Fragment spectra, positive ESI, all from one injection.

{"spectrum_id": "F1", "parent_mz": 384.1648, "charge": "1+", "mz_array": [201.0910, 215.1069, 229.0866, 229.1221, 233.1174, 243.1017, 245.1168, 247.0963, 257.1176, 261.1124, 271.0979, 271.1320, 274.1090, 275.1281, 285.1486, 289.1072, 289.1430, 292.1196, 303.1229, 303.1593, 306.1360, 307.1176, 317.1023, 321.1333, 324.1458, 331.1175, 331.1543, 334.1308, 335.1131, 349.1278, 349.1653, 352.1396, 366.1571, 367.1387, 367.1767, 384.1680], "intensity_array": [26, 29, 22, 26, 22, 40, 24, 21, 24, 40, 24, 24, 21, 34, 25, 55, 22, 24, 52, 37, 30, 39, 31, 74, 25, 39, 38, 26, 37, 100, 71, 43, 24, 81, 47, 34], "assignment": ["C13H13O2+ (loss of C5H13NO6)", "C14H15O2+ (loss of C4H11NO6)", "", "C15H17O2+ (loss of C3H9NO6)", "C14H17O3+ (loss of C4H9NO5)", "C15H15O3+ (loss of C3H11NO5)", "C15H17O3+ (loss of C3H9NO5)", "C14H15O4+ (loss of C4H11NO4)", "C16H17O3+ (loss of C2H9NO5)", "C15H17O4+ (loss of C3H9NO4)", "C16H15O4+ (loss of C2H11NO4)", "C17H19O3+ (loss of CH7NO5)", "", "C16H19O4+ (loss of C2H7NO4)", "", "C16H17O5+ (loss of C2H9NO3)", "C17H21O4+ (loss of CH5NO4)", "C15H18NO5+ (loss of C3H8O3)", "C17H19O5+ (loss of CH7NO3)", "", "", "C16H19O6+ (loss of C2H7NO2)", "C17H17O6+ (loss of CH9NO2)", "C17H21O6+ (loss of CH5NO2)", "C16H22NO6+ (loss of C2H4O2)", "C18H19O6+ (loss of 2 H2O + NH3)", "", "", "C17H19O7+ (loss of CH7NO)", "C18H21O7+ (loss of H2O + NH3)", "", "C17H22NO7+ (loss of CH4O)", "", "C18H23O8+ (loss of NH3)", "", "C18H26NO8+ precursor"]}
Result: Ion formula C18H26NO8+; adduct and structure open. Retention 233 s.

{"spectrum_id": "F2", "parent_mz": 351.1446, "charge": "1+", "mz_array": [145.1012, 157.1013, 171.1166, 173.0962, 185.0961, 187.1118, 189.0908, 199.1117, 201.1271, 203.1067, 213.0914, 213.1269, 217.0863, 217.1219, 227.1071, 229.1221, 231.1012, 231.1374, 241.1221, 245.1175, 255.1013, 259.0966, 259.1332, 273.1123, 273.1481, 287.1282, 287.1639, 289.1427, 291.1235, 301.1075, 305.1387, 315.1224, 319.1202, 333.1338, 333.1708, 351.1440], "intensity_array": [24, 39, 27, 28, 36, 30, 31, 39, 24, 34, 33, 25, 26, 39, 47, 31, 40, 25, 25, 51, 35, 27, 37, 61, 28, 50, 32, 25, 43, 27, 54, 27, 31, 73, 32, 100], "assignment": ["C11H13+", "C12H13+ (loss of C6H10O7)", "C13H15+ (loss of C5H8O7)", "C12H13O+ (loss of C6H10O6)", "C13H13O+ (loss of C5H10O6)", "C13H15O+ (loss of C5H8O6)", "C12H13O2+ (loss of C6H10O5)", "C14H15O+ (loss of C4H8O6)", "C14H17O+ (loss of C4H6O6)", "C13H15O2+ (loss of C5H8O5)", "C14H13O2+ (loss of C4H10O5)", "C15H17O+ (loss of C3H6O6)", "C13H13O3+ (loss of C5H10O4)", "C14H17O2+ (loss of C4H6O5)", "C15H15O2+ (loss of C3H8O5)", "C15H17O2+ (loss of C3H6O5)", "C14H15O3+ (loss of C4H8O4)", "C15H19O2+ (loss of C3H4O5)", "C16H17O2+ (loss of C2H6O5)", "C15H17O3+ (loss of C3H6O4)", "C16H15O3+ (loss of C2H8O4)", "C15H15O4+ (loss of C3H8O3)", "C16H19O3+ (loss of C2H4O4)", "C16H17O4+ (loss of C2H6O3)", "C17H21O3+ (loss of CH2O4)", "C17H19O4+ (loss of CH2O2 + H2O)", "", "C17H21O4+ (loss of CH2O3)", "C16H19O5+ (loss of C2H4O2)", "C17H17O5+ (loss of CH6O2)", "C17H21O5+ (loss of CH2O2)", "C18H19O5+ (loss of 2 H2O)", "", "C18H21O6+ (loss of H2O)", "", "C18H23O7+ precursor"]}
Result: Ion C18H23O7+, likely [M+H]+ of C18H22O7; structure open. Retention 244 s.

{"spectrum_id": "F3", "parent_mz": 377.1599, "charge": "1+", "mz_array": [157.1013, 169.1012, 171.1166, 173.0956, 183.1167, 185.0964, 199.1118, 201.0912, 211.1118, 215.1062, 225.0921, 225.1274, 227.1070, 229.1216, 239.1078, 243.1017, 243.1379, 253.1227, 257.1165, 267.1383, 271.0973, 271.1331, 281.1174, 285.1128, 285.1489, 295.1335, 299.0921, 299.1284, 313.1436, 317.1402, 327.1234, 331.1544, 341.1383, 345.1367, 359.1500, 377.1602], "intensity_array": [16, 13, 13, 13, 17, 12, 14, 13, 19, 13, 16, 24, 14, 18, 17, 14, 15, 24, 20, 14, 14, 28, 19, 18, 21, 13, 12, 31, 30, 29, 16, 34, 18, 23, 42, 100], "assignment": ["C12H13+", "C13H13+", "C13H15+", "C12H13O+", "C14H15+ (loss of C6H10O7)", "C13H13O+ (loss of C7H12O6)", "C14H15O+ (loss of C6H10O6)", "C13H13O2+ (loss of C7H12O5)", "C15H15O+ (loss of C5H10O6)", "C14H15O2+ (loss of C6H10O5)", "C15H13O2+ (loss of C5H12O5)", "C16H17O+ (loss of C4H8O6)", "C15H15O2+ (loss of C5H10O5)", "C15H17O2+ (loss of C5H8O5)", "C16H15O2+ (loss of C4H10O5)", "C15H15O3+ (loss of C5H10O4)", "C16H19O2+ (loss of C4H6O5)", "C17H17O2+ (loss of C3H8O5)", "C16H17O3+ (loss of C4H8O4)", "C18H19O2+ (loss of C2H6O5)", "C16H15O4+ (loss of C4H10O3)", "C17H19O3+ (loss of C3H6O4)", "C18H17O3+ (loss of C2H8O4)", "C17H17O4+ (loss of C3H8O3)", "C18H21O3+ (loss of C2H4O4)", "C19H19O3+ (loss of CH6O4)", "C17H15O5+ (loss of C3H10O2)", "C18H19O4+ (loss of C2H6O3)", "C19H21O4+ (loss of CH2O2 + H2O)", "", "C19H19O5+ (loss of CH6O2)", "C19H23O5+ (loss of CH2O2)", "C20H21O5+ (loss of 2 H2O)", "", "C20H23O6+ (loss of H2O)", "C20H25O7+ precursor"]}
Result: Ion formula C20H25O7+; adduct and structure open. Retention 244 s.

{"spectrum_id": "F4", "parent_mz": 458.2033, "charge": "1+", "mz_array": [213.0919, 215.1068, 229.0873, 231.1009, 243.1020, 257.1174, 271.0970, 271.1299, 285.1123, 289.1076, 299.1279, 303.1230, 313.1071, 317.1023, 317.1387, 327.1227, 331.1181, 335.1128, 335.1498, 345.0960, 345.1337, 349.1283, 359.1493, 363.1063, 363.1447, 373.1290, 377.1209, 377.1628, 381.1595, 391.1411, 395.1764, 405.1553, 409.1109, 409.1563, 423.1697, 441.1841], "intensity_array": [30, 35, 30, 29, 30, 49, 38, 31, 58, 36, 56, 63, 44, 37, 58, 41, 55, 37, 31, 32, 96, 49, 38, 52, 100, 47, 36, 62, 38, 86, 47, 69, 30, 51, 99, 39], "assignment": ["C14H13O2+", "C14H15O2+", "", "C14H15O3+", "C15H15O3+", "", "", "", "", "", "C18H19O4+ (loss of C3H13NO6)", "", "C18H17O5+ (loss of C3H15NO5)", "", "C18H21O5+ (loss of C3H11NO5)", "C19H19O5+ (loss of C2H13NO5)", "C18H19O6+ (loss of C3H13NO4)", "", "C18H23O6+ (loss of C3H9NO4)", "C18H17O7+ (loss of C3H15NO3)", "C19H21O6+ (loss of C2H11NO4)", "C18H21O7+ (loss of C3H11NO3)", "C20H23O6+ (loss of CH9NO4)", "C18H19O8+ (loss of C3H13NO2)", "C19H23O7+ (loss of C2H9NO3)", "C20H21O7+ (loss of CH11NO3)", "", "", "", "", "", "C21H25O8+ (loss of 2 H2O + NH3)", "", "", "", ""]}
Result: Ion C21H32NO10+, likely [M+NH4]+ of C21H28O10; structure open. Retention 237 s.

{"spectrum_id": "F5", "parent_mz": 414.1760, "charge": "1+", "mz_array": [203.1065, 213.0920, 215.1064, 217.0861, 227.1073, 229.1223, 231.1016, 241.0863, 245.1180, 255.1027, 259.0968, 273.1122, 277.1073, 287.0916, 287.1276, 291.1228, 301.1071, 301.1431, 305.1022, 305.1386, 315.1226, 319.1177, 319.1537, 329.1015, 333.1332, 333.1700, 337.1283, 347.1127, 351.1440, 361.1277, 361.1656, 365.1213, 379.1386, 379.1771, 382.1525, 397.1466], "intensity_array": [24, 24, 29, 21, 21, 26, 31, 21, 26, 23, 33, 48, 23, 26, 23, 41, 43, 28, 25, 28, 22, 74, 22, 23, 52, 32, 42, 46, 62, 44, 35, 53, 100, 36, 27, 59], "assignment": ["C13H15O2+", "C14H13O2+", "C14H15O2+ (loss of C5H13NO7)", "C13H13O3+ (loss of C6H15NO6)", "C15H15O2+ (loss of C4H13NO7)", "C15H17O2+ (loss of C4H11NO7)", "C14H15O3+ (loss of C5H13NO6)", "", "C15H17O3+ (loss of C4H11NO6)", "C16H15O3+ (loss of C3H13NO6)", "", "C16H17O4+ (loss of C3H11NO5)", "C15H17O5+ (loss of C4H11NO4)", "C16H15O5+ (loss of C3H13NO4)", "C17H19O4+ (loss of C2H9NO5)", "C16H19O5+ (loss of C3H9NO4)", "C17H17O5+ (loss of C2H11NO4)", "C18H21O4+ (loss of CH7NO5)", "C16H17O6+ (loss of C3H11NO3)", "C17H21O5+ (loss of C2H7NO4)", "C18H19O5+ (loss of CH9NO4)", "C17H19O6+ (loss of C2H9NO3)", "C18H23O5+ (loss of CH5NO4)", "C18H17O6+ (loss of CH11NO3)", "C18H21O6+ (loss of CH7NO3)", "", "C17H21O7+ (loss of C2H7NO2)", "C18H19O7+ (loss of CH9NO2)", "C18H23O7+ (loss of CH5NO2)", "C19H21O7+ (loss of 2 H2O + NH3)", "", "", "C19H23O8+ (loss of H2O + NH3)", "", "", ""]}
Result: Ion C19H28NO9+, likely [M+NH4]+ of C19H24O9; structure open. Retention 234 s.

{"spectrum_id": "F6", "parent_mz": 398.1830, "charge": "1+", "mz_array": [187.1117, 189.0908, 201.0908, 213.1275, 215.1069, 217.1223, 229.1224, 243.1019, 243.1374, 257.1177, 261.1123, 271.0983, 271.1308, 275.1279, 285.1122, 289.1072, 289.1434, 299.1279, 303.1230, 306.1353, 313.1072, 317.1385, 317.1750, 320.1179, 321.1334, 331.1177, 335.1490, 345.1331, 345.1707, 348.1486, 349.1283, 363.1438, 363.1812, 366.1588, 381.1537, 398.1850], "intensity_array": [16, 15, 16, 16, 21, 17, 25, 21, 15, 33, 19, 18, 15, 25, 38, 21, 28, 18, 61, 17, 15, 57, 17, 16, 35, 43, 55, 35, 18, 16, 45, 100, 24, 26, 74, 26], "assignment": ["C13H15O+", "C12H13O2+", "C13H13O2+ (loss of C6H15NO6)", "C15H17O+ (loss of C4H11NO7)", "C14H15O2+ (loss of C5H13NO6)", "C14H17O2+ (loss of C5H11NO6)", "C15H17O2+ (loss of C4H11NO6)", "", "C16H19O2+ (loss of C3H9NO6)", "C16H17O3+ (loss of C3H11NO5)", "C15H17O4+ (loss of C4H11NO4)", "", "", "C16H19O4+ (loss of C3H9NO4)", "C17H17O4+ (loss of C2H11NO4)", "C16H17O5+ (loss of C3H11NO3)", "C17H21O4+ (loss of C2H7NO4)", "C18H19O4+ (loss of CH9NO4)", "C17H19O5+ (loss of C2H9NO3)", "", "C18H17O5+ (loss of CH11NO3)", "C18H21O5+ (loss of CH7NO3)", "", "", "C17H21O6+ (loss of C2H7NO2)", "C18H19O6+ (loss of CH9NO2)", "C18H23O6+ (loss of CH5NO2)", "C19H21O6+ (loss of 2 H2O + NH3)", "", "", "C18H21O7+ (loss of CH7NO)", "C19H23O7+ (loss of H2O + NH3)", "", "", "C19H25O8+ (loss of NH3)", "C19H28NO8+ precursor"]}
Result: Ion C19H28NO8+, likely [M+NH4]+ of C19H24O8; structure open. Retention 244 s.

{"spectrum_id": "F7", "parent_mz": 393.1530, "charge": "1+", "mz_array": [171.1168, 183.1171, 185.0963, 199.1117, 201.0910, 211.1116, 213.0914, 215.1066, 225.1276, 227.1069, 229.1217, 241.1223, 245.1167, 255.1015, 255.1380, 259.1318, 269.1175, 271.1334, 273.1128, 283.1334, 287.1286, 297.1125, 301.1086, 301.1444, 311.1273, 315.1236, 329.1388, 329.1758, 333.1358, 343.1187, 347.1500, 357.1328, 361.1329, 375.1451, 375.1839, 393.1544], "intensity_array": [14, 13, 14, 17, 13, 14, 17, 13, 14, 23, 14, 23, 15, 22, 16, 14, 29, 13, 20, 19, 30, 25, 15, 18, 13, 30, 29, 12, 23, 16, 25, 19, 23, 35, 14, 100], "assignment": ["C13H15+", "C14H15+", "C13H13O+", "C14H15O+ (loss of C6H10O7)", "C13H13O2+ (loss of C7H12O6)", "C15H15O+ (loss of C5H10O7)", "C14H13O2+ (loss of C6H12O6)", "C14H15O2+ (loss of C6H10O6)", "C16H17O+ (loss of C4H8O7)", "C15H15O2+ (loss of C5H10O6)", "C15H17O2+ (loss of C5H8O6)", "C16H17O2+ (loss of C4H8O6)", "C15H17O3+ (loss of C5H8O5)", "C16H15O3+ (loss of C4H10O5)", "C17H19O2+ (loss of C3H6O6)", "C16H19O3+ (loss of C4H6O5)", "C17H17O3+ (loss of C3H8O5)", "C17H19O3+ (loss of C3H6O5)", "C16H17O4+ (loss of C4H8O4)", "C18H19O3+ (loss of C2H6O5)", "C17H19O4+ (loss of C3H6O4)", "C18H17O4+ (loss of C2H8O4)", "C17H17O5+ (loss of C3H8O3)", "C18H21O4+ (loss of C2H4O4)", "C19H19O4+ (loss of CH6O4)", "C18H19O5+ (loss of C2H6O3)", "C19H21O5+ (loss of CH2O2 + H2O)", "", "", "C19H19O6+ (loss of CH6O2)", "C19H23O6+ (loss of CH2O2)", "C20H21O6+ (loss of 2 H2O)", "", "C20H23O7+ (loss of H2O)", "", "C20H25O8+ precursor"]}
Result: Ion C20H25O8+, likely [M+H]+ of C20H24O8; structure open. Retention 236 s.

{"spectrum_id": "F8", "parent_mz": 428.1945, "charge": "1+", "mz_array": [203.1061, 213.0916, 215.1065, 227.1071, 229.1216, 241.1228, 245.1172, 255.1020, 259.0971, 259.1338, 269.1172, 271.1333, 273.1122, 287.1277, 291.1227, 297.1122, 301.1069, 301.1437, 305.1385, 315.1226, 319.1175, 329.1382, 333.0968, 333.1333, 337.1283, 343.1176, 347.1493, 351.1443, 361.1283, 365.1595, 375.1441, 379.1403, 393.1552, 396.1702, 411.1658, 428.1965], "intensity_array": [23, 22, 23, 38, 26, 27, 34, 38, 28, 25, 32, 27, 47, 59, 30, 25, 42, 28, 34, 65, 37, 26, 23, 80, 23, 35, 63, 38, 67, 65, 55, 62, 100, 25, 63, 26], "assignment": ["C13H15O2+", "C14H13O2+", "C14H15O2+", "C15H15O2+", "C15H17O2+ (loss of C5H13NO7)", "", "C15H17O3+ (loss of C5H13NO6)", "", "", "C16H19O3+ (loss of C4H11NO6)", "C17H17O3+ (loss of C3H13NO6)", "C17H19O3+ (loss of C3H11NO6)", "", "C17H19O4+ (loss of C3H11NO5)", "C16H19O5+ (loss of C4H11NO4)", "C18H17O4+ (loss of C2H13NO5)", "C17H17O5+ (loss of C3H13NO4)", "C18H21O4+ (loss of C2H9NO5)", "C17H21O5+ (loss of C3H9NO4)", "C18H19O5+ (loss of C2H11NO4)", "C17H19O6+ (loss of C3H11NO3)", "C19H21O5+ (loss of CH9NO4)", "C17H17O7+ (loss of C3H13NO2)", "C18H21O6+ (loss of C2H9NO3)", "C17H21O7+ (loss of C3H9NO2)", "C19H19O6+ (loss of CH11NO3)", "C19H23O6+ (loss of CH7NO3)", "C18H23O7+ (loss of C2H7NO2)", "C19H21O7+ (loss of CH9NO2)", "C19H25O7+ (loss of CH5NO2)", "C20H23O7+ (loss of 2 H2O + NH3)", "C19H23O8+ (loss of CH7NO)", "C20H25O8+ (loss of H2O + NH3)", "", "C20H27O9+ (loss of NH3)", "C20H30NO9+ precursor"]}
Result: Ion C20H30NO9+, likely [M+NH4]+ of C20H26O9; structure open. Retention 242 s.

{"spectrum_id": "F9", "parent_mz": 381.1545, "charge": "1+", "mz_array": [157.1010, 171.1170, 173.0960, 187.1115, 197.0962, 199.1120, 201.0909, 211.1124, 213.1270, 215.1066, 225.0916, 229.0862, 229.1223, 239.1071, 243.1015, 243.1382, 247.0957, 257.1175, 259.1331, 261.1114, 271.0965, 271.1328, 275.1283, 285.1122, 289.1076, 289.1436, 299.1282, 303.1231, 317.1387, 321.1352, 331.1180, 335.1494, 345.1328, 349.1304, 363.1446, 381.1557], "intensity_array": [38, 28, 41, 36, 33, 32, 44, 31, 28, 67, 30, 37, 51, 39, 63, 32, 28, 78, 29, 40, 41, 39, 67, 71, 39, 33, 36, 89, 66, 46, 57, 57, 40, 47, 78, 100], "assignment": ["C12H13+", "C13H15+", "C12H13O+", "C13H15O+ (loss of C6H10O7)", "C14H13O+ (loss of C5H12O7)", "C14H15O+ (loss of C5H10O7)", "C13H13O2+ (loss of C6H12O6)", "C15H15O+ (loss of C4H10O7)", "C15H17O+ (loss of C4H8O7)", "C14H15O2+ (loss of C5H10O6)", "", "C14H13O3+ (loss of C5H12O5)", "C15H17O2+ (loss of C4H8O6)", "C16H15O2+ (loss of C3H10O6)", "C15H15O3+ (loss of C4H10O5)", "C16H19O2+ (loss of C3H6O6)", "C14H15O4+ (loss of C5H10O4)", "C16H17O3+ (loss of C3H8O5)", "C16H19O3+ (loss of C3H6O5)", "C15H17O4+ (loss of C4H8O4)", "C16H15O4+ (loss of C3H10O4)", "C17H19O3+ (loss of C2H6O5)", "C16H19O4+ (loss of C3H6O4)", "C17H17O4+ (loss of C2H8O4)", "C16H17O5+ (loss of C3H8O3)", "C17H21O4+ (loss of C2H4O4)", "C18H19O4+ (loss of CH6O4)", "C17H19O5+ (loss of C2H6O3)", "C18H21O5+ (loss of CH2O2 + H2O)", "", "C18H19O6+ (loss of CH6O2)", "C18H23O6+ (loss of CH2O2)", "C19H21O6+ (loss of 2 H2O)", "", "C19H23O7+ (loss of H2O)", "C19H25O8+ precursor"]}
Result: Ion formula C19H25O8+; adduct and structure open. Retention 239 s.

{"spectrum_id": "F10", "parent_mz": 428.1944, "charge": "1+", "mz_array": [201.0908, 203.1067, 215.1070, 217.0870, 227.1068, 231.1014, 241.1227, 245.1170, 255.1016, 259.0967, 269.1172, 271.1330, 273.1122, 287.1278, 291.1231, 301.1068, 301.1435, 305.1387, 315.1225, 319.1177, 319.1540, 329.1387, 333.0964, 333.1335, 343.1177, 347.1117, 347.1494, 351.1447, 361.1285, 365.1221, 365.1599, 375.1440, 379.1397, 393.1155, 393.1546, 411.1688], "intensity_array": [24, 21, 26, 22, 30, 24, 22, 28, 28, 22, 31, 23, 39, 50, 24, 34, 24, 32, 67, 29, 21, 25, 31, 71, 28, 22, 54, 36, 57, 26, 56, 53, 52, 21, 100, 44], "assignment": ["C13H13O2+", "C13H15O2+", "C14H15O2+", "C13H13O3+", "C15H15O2+", "C14H15O3+ (loss of C6H15NO6)", "", "C15H17O3+ (loss of C5H13NO6)", "", "", "C17H17O3+ (loss of C3H13NO6)", "C17H19O3+ (loss of C3H11NO6)", "", "C17H19O4+ (loss of C3H11NO5)", "C16H19O5+ (loss of C4H11NO4)", "C17H17O5+ (loss of C3H13NO4)", "C18H21O4+ (loss of C2H9NO5)", "C17H21O5+ (loss of C3H9NO4)", "C18H19O5+ (loss of C2H11NO4)", "C17H19O6+ (loss of C3H11NO3)", "C18H23O5+ (loss of C2H7NO4)", "C19H21O5+ (loss of CH9NO4)", "C17H17O7+ (loss of C3H13NO2)", "C18H21O6+ (loss of C2H9NO3)", "C19H19O6+ (loss of CH11NO3)", "C18H19O7+ (loss of C2H11NO2)", "C19H23O6+ (loss of CH7NO3)", "C18H23O7+ (loss of C2H7NO2)", "C19H21O7+ (loss of CH9NO2)", "C18H21O8+ (loss of C2H9NO)", "C19H25O7+ (loss of CH5NO2)", "C20H23O7+ (loss of 2 H2O + NH3)", "C19H23O8+ (loss of CH7NO)", "", "C20H25O8+ (loss of H2O + NH3)", ""]}
Result: Ion C20H30NO9+, likely [M+NH4]+ of C20H26O9; structure open. Retention 236 s.

{"spectrum_id": "F11", "parent_mz": 458.2039, "charge": "1+", "mz_array": [133.0861, 201.0909, 215.1073, 243.1019, 257.0815, 257.1173, 261.1117, 271.0963, 271.1313, 285.1124, 289.1073, 299.1283, 303.1230, 313.1071, 317.1021, 317.1385, 321.1331, 327.1226, 331.1177, 335.1178, 335.1447, 345.1337, 349.1281, 359.1494, 363.1068, 363.1444, 373.1283, 377.1154, 377.1624, 381.1575, 391.1396, 395.1753, 405.1535, 409.1521, 423.1665, 441.1814], "intensity_array": [34, 30, 31, 37, 30, 48, 32, 38, 30, 69, 41, 44, 51, 45, 32, 68, 28, 44, 64, 32, 33, 90, 51, 33, 42, 80, 56, 30, 60, 53, 99, 45, 50, 79, 100, 38], "assignment": ["C6H13O3+", "C13H13O2+", "C14H15O2+", "C15H15O3+", "", "", "C15H17O4+ (loss of C6H15NO6)", "", "", "", "", "C18H19O4+ (loss of C3H13NO6)", "", "C18H17O5+ (loss of C3H15NO5)", "", "C18H21O5+ (loss of C3H11NO5)", "C17H21O6+ (loss of C4H11NO4)", "C19H19O5+ (loss of C2H13NO5)", "C18H19O6+ (loss of C3H13NO4)", "", "", "C19H21O6+ (loss of C2H11NO4)", "C18H21O7+ (loss of C3H11NO3)", "C20H23O6+ (loss of CH9NO4)", "C18H19O8+ (loss of C3H13NO2)", "C19H23O7+ (loss of C2H9NO3)", "C20H21O7+ (loss of CH11NO3)", "", "", "", "C20H23O8+ (loss of CH9NO2)", "", "C21H25O8+ (loss of 2 H2O + NH3)", "", "C21H27O9+ (loss of H2O + NH3)", ""]}
Result: Ion C21H32NO10+, likely [M+NH4]+ of C21H28O10; structure open. Retention 243 s.

{"spectrum_id": "F12", "parent_mz": 369.1539, "charge": "1+", "mz_array": [157.1012, 159.0804, 159.1169, 161.0965, 173.0960, 175.1124, 177.0913, 185.0961, 187.1118, 189.0912, 199.1118, 201.1277, 203.0704, 203.1066, 205.0861, 213.0916, 217.0868, 217.1225, 227.1072, 231.1017, 245.1175, 249.1116, 259.0965, 263.1272, 273.1121, 277.1078, 277.1425, 287.1283, 291.1230, 305.1390, 309.1345, 319.1182, 323.1494, 333.1331, 337.1307, 351.1442], "intensity_array": [41, 36, 36, 37, 43, 36, 35, 48, 36, 60, 49, 39, 37, 69, 35, 44, 43, 60, 55, 75, 100, 42, 52, 65, 91, 40, 34, 37, 100, 67, 38, 70, 45, 51, 45, 76], "assignment": ["C12H13+", "C11H11O+", "C12H15+", "C11H13O+", "C12H13O+ (loss of C6H12O7)", "C12H15O+ (loss of C6H10O7)", "C11H13O2+ (loss of C7H12O6)", "C13H13O+ (loss of C5H12O7)", "C13H15O+ (loss of C5H10O7)", "C12H13O2+ (loss of C6H12O6)", "C14H15O+ (loss of C4H10O7)", "C14H17O+ (loss of C4H8O7)", "C12H11O3+ (loss of C6H14O5)", "C13H15O2+ (loss of C5H10O6)", "C12H13O3+ (loss of C6H12O5)", "", "C13H13O3+ (loss of C5H12O5)", "C14H17O2+ (loss of C4H8O6)", "C15H15O2+ (loss of C3H10O6)", "C14H15O3+ (loss of C4H10O5)", "C15H17O3+ (loss of C3H8O5)", "C14H17O4+ (loss of C4H8O4)", "C15H15O4+ (loss of C3H10O4)", "C15H19O4+ (loss of C3H6O4)", "C16H17O4+ (loss of C2H8O4)", "C15H17O5+ (loss of C3H8O3)", "C16H21O4+ (loss of C2H4O4)", "C17H19O4+ (loss of CH6O4)", "C16H19O5+ (loss of C2H6O3)", "C17H21O5+ (loss of CH2O2 + H2O)", "C16H21O6+ (loss of C2H4O2)", "C17H19O6+ (loss of CH6O2)", "C17H23O6+ (loss of CH2O2)", "C18H21O6+ (loss of 2 H2O)", "", "C18H23O7+ (loss of H2O)"]}
Result: Ion formula C18H25O8+; adduct and structure open. Retention 239 s.

{"spectrum_id": "F13", "parent_mz": 381.1518, "charge": "1+", "mz_array": [157.1013, 159.0807, 171.1168, 173.0962, 187.1117, 189.0911, 197.0959, 199.1122, 201.0911, 203.1065, 211.1118, 213.1275, 215.1069, 229.0871, 229.1224, 239.1069, 243.1019, 243.1387, 257.1174, 261.1123, 271.0970, 271.1331, 275.1282, 285.1125, 289.1076, 289.1440, 299.1281, 303.1232, 317.1387, 321.1342, 331.1180, 335.1493, 345.1335, 349.1308, 363.1440, 381.1545], "intensity_array": [32, 27, 34, 31, 30, 27, 28, 31, 35, 26, 29, 27, 54, 27, 48, 28, 60, 31, 75, 38, 36, 32, 54, 57, 34, 33, 31, 84, 56, 41, 47, 43, 41, 41, 64, 100], "assignment": ["C12H13+", "C11H11O+", "C13H15+", "C12H13O+", "C13H15O+ (loss of C6H10O7)", "C12H13O2+ (loss of C7H12O6)", "C14H13O+ (loss of C5H12O7)", "C14H15O+ (loss of C5H10O7)", "C13H13O2+ (loss of C6H12O6)", "C13H15O2+ (loss of C6H10O6)", "C15H15O+ (loss of C4H10O7)", "C15H17O+ (loss of C4H8O7)", "C14H15O2+ (loss of C5H10O6)", "C14H13O3+ (loss of C5H12O5)", "C15H17O2+ (loss of C4H8O6)", "C16H15O2+ (loss of C3H10O6)", "C15H15O3+ (loss of C4H10O5)", "C16H19O2+ (loss of C3H6O6)", "C16H17O3+ (loss of C3H8O5)", "C15H17O4+ (loss of C4H8O4)", "C16H15O4+ (loss of C3H10O4)", "C17H19O3+ (loss of C2H6O5)", "C16H19O4+ (loss of C3H6O4)", "C17H17O4+ (loss of C2H8O4)", "C16H17O5+ (loss of C3H8O3)", "C17H21O4+ (loss of C2H4O4)", "C18H19O4+ (loss of CH6O4)", "C17H19O5+ (loss of C2H6O3)", "C18H21O5+ (loss of CH2O2 + H2O)", "C17H21O6+ (loss of C2H4O2)", "C18H19O6+ (loss of CH6O2)", "C18H23O6+ (loss of CH2O2)", "C19H21O6+ (loss of 2 H2O)", "", "C19H23O7+ (loss of H2O)", "C19H25O8+ precursor"]}
Result: Ion C19H25O8+, likely [M+H]+ of C19H24O8; structure open. Retention 242 s.

{"spectrum_id": "F14", "parent_mz": 393.1528, "charge": "1+", "mz_array": [157.1014, 171.1168, 173.0959, 199.1119, 211.1118, 213.0910, 215.1063, 225.1280, 227.1069, 231.1015, 241.1225, 255.1012, 255.1387, 269.1176, 271.1333, 273.1131, 283.1331, 287.1284, 297.1125, 297.1488, 301.1085, 301.1442, 311.1278, 315.1233, 315.1599, 329.1391, 329.1754, 333.1348, 343.1183, 347.1491, 357.1330, 357.1705, 361.1317, 375.1442, 375.1828, 393.1540], "intensity_array": [13, 15, 13, 17, 14, 14, 13, 12, 26, 13, 26, 23, 17, 33, 13, 15, 13, 30, 24, 13, 18, 20, 13, 38, 14, 28, 14, 23, 19, 25, 17, 14, 24, 34, 16, 100], "assignment": ["C12H13+", "C13H15+", "C12H13O+", "C14H15O+ (loss of C6H10O7)", "C15H15O+ (loss of C5H10O7)", "C14H13O2+ (loss of C6H12O6)", "C14H15O2+ (loss of C6H10O6)", "C16H17O+ (loss of C4H8O7)", "C15H15O2+ (loss of C5H10O6)", "C14H15O3+ (loss of C6H10O5)", "C16H17O2+ (loss of C4H8O6)", "C16H15O3+ (loss of C4H10O5)", "C17H19O2+ (loss of C3H6O6)", "C17H17O3+ (loss of C3H8O5)", "C17H19O3+ (loss of C3H6O5)", "C16H17O4+ (loss of C4H8O4)", "C18H19O3+ (loss of C2H6O5)", "C17H19O4+ (loss of C3H6O4)", "C18H17O4+ (loss of C2H8O4)", "C19H21O3+ (loss of CH4O5)", "C17H17O5+ (loss of C3H8O3)", "C18H21O4+ (loss of C2H4O4)", "C19H19O4+ (loss of CH6O4)", "C18H19O5+ (loss of C2H6O3)", "C19H23O4+ (loss of CH2O4)", "C19H21O5+ (loss of CH2O2 + H2O)", "", "C18H21O6+ (loss of C2H4O2)", "C19H19O6+ (loss of CH6O2)", "C19H23O6+ (loss of CH2O2)", "C20H21O6+ (loss of 2 H2O)", "", "", "C20H23O7+ (loss of H2O)", "", "C20H25O8+ precursor"]}
Result: Ion C20H25O8+, likely [M+H]+ of C20H24O8; structure open. Retention 243 s.

{"spectrum_id": "F15", "parent_mz": 339.1449, "charge": "1+", "mz_array": [119.0855, 145.1010, 149.0963, 157.1013, 159.0805, 159.1169, 161.0962, 171.1170, 173.0960, 177.0909, 187.0753, 187.1115, 189.0912, 191.1066, 201.0909, 205.0858, 205.1223, 215.1066, 217.1222, 219.1014, 229.0863, 229.1221, 233.1172, 243.1017, 247.0937, 247.1317, 257.1174, 261.1120, 275.1281, 279.1234, 289.1074, 293.1388, 303.1231, 307.1190, 321.1335, 339.1447], "intensity_array": [35, 53, 33, 32, 41, 39, 35, 40, 84, 43, 38, 68, 32, 53, 75, 44, 60, 79, 35, 93, 40, 42, 81, 63, 41, 37, 32, 100, 71, 57, 58, 59, 43, 44, 96, 74], "assignment": ["C9H11+", "C11H13+ (loss of C6H10O7)", "C10H13O+ (loss of C7H10O6)", "C12H13+ (loss of C5H10O7)", "C11H11O+ (loss of C6H12O6)", "C12H15+ (loss of C5H8O7)", "C11H13O+ (loss of C6H10O6)", "C13H15+ (loss of C4H8O7)", "C12H13O+ (loss of C5H10O6)", "C11H13O2+ (loss of C6H10O5)", "C12H11O2+ (loss of C5H12O5)", "C13H15O+ (loss of C4H8O6)", "C12H13O2+ (loss of C5H10O5)", "C12H15O2+ (loss of C5H8O5)", "C13H13O2+ (loss of C4H10O5)", "C12H13O3+ (loss of C5H10O4)", "C13H17O2+ (loss of C4H6O5)", "C14H15O2+ (loss of C3H8O5)", "C14H17O2+ (loss of C3H6O5)", "C13H15O3+ (loss of C4H8O4)", "C14H13O3+ (loss of C3H10O4)", "C15H17O2+ (loss of C2H6O5)", "C14H17O3+ (loss of C3H6O4)", "C15H15O3+ (loss of C2H8O4)", "", "", "C16H17O3+ (loss of CH6O4)", "C15H17O4+ (loss of C2H6O3)", "C16H19O4+ (loss of CH2O2 + H2O)", "C15H19O5+ (loss of C2H4O2)", "C16H17O5+ (loss of CH6O2)", "C16H21O5+ (loss of CH2O2)", "C17H19O5+ (loss of 2 H2O)", "C16H19O6+ (loss of CH4O)", "C17H21O6+ (loss of H2O)", "C17H23O7+ precursor"]}
Result: Ion C17H23O7+, likely [M+H]+ of C17H22O7; structure open. Retention 233 s.

{"spectrum_id": "F16", "parent_mz": 369.1530, "charge": "1+", "mz_array": [157.1010, 159.1171, 161.0963, 171.1167, 173.0963, 175.1117, 177.0913, 185.0963, 187.1118, 189.0911, 199.1115, 203.0702, 203.1066, 213.0913, 217.0864, 217.1221, 227.1073, 229.1224, 231.1018, 245.0803, 245.1175, 249.1120, 259.0965, 259.1339, 263.1272, 273.1123, 277.1077, 287.1275, 291.1226, 305.1387, 309.1342, 319.1181, 323.1494, 333.1331, 337.1307, 351.1422], "intensity_array": [34, 33, 38, 34, 42, 35, 32, 43, 42, 48, 45, 35, 64, 46, 50, 51, 39, 34, 82, 33, 87, 44, 50, 48, 48, 93, 51, 39, 100, 71, 39, 57, 45, 51, 48, 70], "assignment": ["C12H13+", "C12H15+", "C11H13O+", "C13H15+ (loss of C5H10O8)", "C12H13O+ (loss of C6H12O7)", "C12H15O+ (loss of C6H10O7)", "C11H13O2+ (loss of C7H12O6)", "C13H13O+ (loss of C5H12O7)", "C13H15O+ (loss of C5H10O7)", "C12H13O2+ (loss of C6H12O6)", "C14H15O+ (loss of C4H10O7)", "C12H11O3+ (loss of C6H14O5)", "C13H15O2+ (loss of C5H10O6)", "", "C13H13O3+ (loss of C5H12O5)", "C14H17O2+ (loss of C4H8O6)", "C15H15O2+ (loss of C3H10O6)", "C15H17O2+ (loss of C3H8O6)", "C14H15O3+ (loss of C4H10O5)", "", "C15H17O3+ (loss of C3H8O5)", "C14H17O4+ (loss of C4H8O4)", "C15H15O4+ (loss of C3H10O4)", "C16H19O3+ (loss of C2H6O5)", "C15H19O4+ (loss of C3H6O4)", "C16H17O4+ (loss of C2H8O4)", "C15H17O5+ (loss of C3H8O3)", "C17H19O4+ (loss of CH6O4)", "C16H19O5+ (loss of C2H6O3)", "C17H21O5+ (loss of CH2O2 + H2O)", "C16H21O6+ (loss of C2H4O2)", "C17H19O6+ (loss of CH6O2)", "C17H23O6+ (loss of CH2O2)", "C18H21O6+ (loss of 2 H2O)", "", ""]}
Result: Ion C18H25O8+, likely [M+H]+ of C18H24O8; structure open. Retention 241 s.

{"spectrum_id": "F17", "parent_mz": 444.1845, "charge": "1+", "mz_array": [215.1062, 217.0861, 229.0868, 231.1008, 243.1012, 245.1171, 247.0967, 257.1171, 261.1123, 271.0966, 275.0934, 275.1242, 285.1122, 287.1278, 289.1071, 299.0914, 303.1230, 313.1073, 317.1017, 317.1385, 321.1333, 331.1177, 331.1544, 335.1129, 335.1488, 345.1328, 349.1280, 359.1109, 363.1437, 367.1394, 377.1233, 381.1562, 391.1357, 395.1328, 409.1476, 427.1619], "intensity_array": [28, 24, 24, 24, 34, 29, 25, 24, 30, 38, 26, 24, 40, 22, 47, 23, 47, 24, 41, 25, 33, 62, 24, 36, 24, 26, 74, 27, 60, 32, 75, 51, 46, 53, 100, 36], "assignment": ["C14H15O2+", "C13H13O3+", "C14H13O3+", "C14H15O3+", "C15H15O3+", "C15H17O3+ (loss of C5H13NO7)", "C14H15O4+ (loss of C6H15NO6)", "", "C15H17O4+ (loss of C5H13NO6)", "", "", "", "C17H17O4+ (loss of C3H13NO6)", "C17H19O4+ (loss of C3H11NO6)", "", "C17H15O5+ (loss of C3H15NO5)", "C17H19O5+ (loss of C3H11NO5)", "C18H17O5+ (loss of C2H13NO5)", "C17H17O6+ (loss of C3H13NO4)", "C18H21O5+ (loss of C2H9NO5)", "C17H21O6+ (loss of C3H9NO4)", "C18H19O6+ (loss of C2H11NO4)", "C19H23O5+ (loss of CH7NO5)", "C17H19O7+ (loss of C3H11NO3)", "C18H23O6+ (loss of C2H7NO4)", "C19H21O6+ (loss of CH9NO4)", "C18H21O7+ (loss of C2H9NO3)", "", "C19H23O7+ (loss of CH7NO3)", "C18H23O8+ (loss of C2H7NO2)", "C19H21O8+ (loss of CH9NO2)", "C19H25O8+ (loss of CH5NO2)", "", "C19H23O9+ (loss of CH7NO)", "C20H25O9+ (loss of H2O + NH3)", "C20H27O10+ (loss of NH3)"]}
Result: Ion C20H30NO10+, likely [M+NH4]+ of C20H26O10; structure open. Retention 232 s.

{"spectrum_id": "F18", "parent_mz": 486.1941, "charge": "1+", "mz_array": [229.1220, 231.1012, 239.1089, 255.1027, 257.1176, 259.0962, 271.0969, 285.1123, 299.0918, 299.1276, 303.1236, 313.1076, 313.1435, 317.1028, 327.1221, 331.1179, 341.1021, 345.1333, 349.1282, 355.1154, 359.1119, 359.1497, 363.1446, 373.1265, 377.1206, 387.1449, 391.1374, 401.1161, 405.1544, 409.1489, 419.1284, 423.1650, 433.1390, 437.1440, 451.1524, 469.1658], "intensity_array": [30, 31, 32, 35, 34, 38, 40, 43, 30, 35, 36, 54, 40, 34, 39, 61, 39, 60, 30, 32, 53, 35, 41, 77, 42, 40, 100, 47, 60, 36, 77, 51, 40, 74, 83, 39], "assignment": ["C15H17O2+", "C14H15O3+", "", "C16H15O3+", "C16H17O3+", "C15H15O4+", "", "", "", "", "C17H19O5+ (loss of C5H13NO6)", "", "C19H21O4+ (loss of C3H11NO7)", "", "C19H19O5+ (loss of C3H13NO6)", "", "C19H17O6+ (loss of C3H15NO5)", "C19H21O6+ (loss of C3H11NO5)", "C18H21O7+ (loss of C4H11NO4)", "", "C19H19O7+ (loss of C3H13NO4)", "C20H23O6+ (loss of C2H9NO5)", "C19H23O7+ (loss of C3H9NO4)", "", "", "C21H23O7+ (loss of CH9NO4)", "C20H23O8+ (loss of C2H9NO3)", "", "C21H25O8+ (loss of CH7NO3)", "C20H25O9+ (loss of C2H7NO2)", "", "C21H27O9+ (loss of CH5NO2)", "", "C21H25O10+ (loss of CH7NO)", "", ""]}
Result: Ion formula C22H32NO11+; adduct and structure open. Retention 241 s.

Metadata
Source given for the study: environmental samples
Instrument: Q Exactive
Sample metadata: method: C18 reverse phase, Q Exactive, positive ESI; setting: Station M; extract: solid phase extraction (PPL), methanol; material: dissolved organic matter from seawater (PPL extract)
Title: Lab ETNP 2017 and 2018
Keywords: DOM, marine metabolomes
